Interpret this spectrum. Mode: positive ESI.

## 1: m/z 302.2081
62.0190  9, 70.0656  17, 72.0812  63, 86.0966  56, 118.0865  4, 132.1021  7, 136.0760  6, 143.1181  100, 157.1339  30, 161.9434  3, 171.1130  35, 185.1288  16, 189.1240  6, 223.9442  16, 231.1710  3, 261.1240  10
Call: Likely formula C14H27N3O4 ([M+H]+, ion C14H28N3O4+). Confidence 0.98. Retention time: 115 s.
Assigned peaks: 70.0656 C4H8N+ | 72.0812 C4H10N+ | 86.0966 C5H12N+ | 118.0865 C5H12NO2+ | 132.1021 C6H14NO2+ | 136.0760 C8H10NO+ | 143.1181 C7H15N2O+ | 157.1339 C8H17N2O+ | 171.1130 C8H15N2O2+ | 185.1288 C9H17N2O2+ | 189.1240 C8H17N2O3+
Candidates for C14H27N3O4 [M+H]+, with the chance of each: Ala-Val-Leu, CC(C)CC(NC(=O)C(NC(=O)C(C)N)C(C)C)C(=O)O, p=0.18 | Ala-Val-Ile, CCC(C)C(NC(=O)C(NC(=O)C(C)N)C(C)C)C(=O)O, p=0.07 | something else, p=0.75

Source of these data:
Organism: Bacteroides thetaiotaomicron
MS platform: Q Exactive
Preparation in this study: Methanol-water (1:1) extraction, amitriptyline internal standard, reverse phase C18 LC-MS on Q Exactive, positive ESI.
Extract: methanol-water (1:1)
Material: culture supernatant
Treatment: none (BHI only)
Time: 24 h
Method: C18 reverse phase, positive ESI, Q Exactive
Medium: diluted BHI
Strain: VPI-5482
Setting: anaerobic
Dose: 10 uL
Dataset: Bacteroides thetaiotaomicron
Accession: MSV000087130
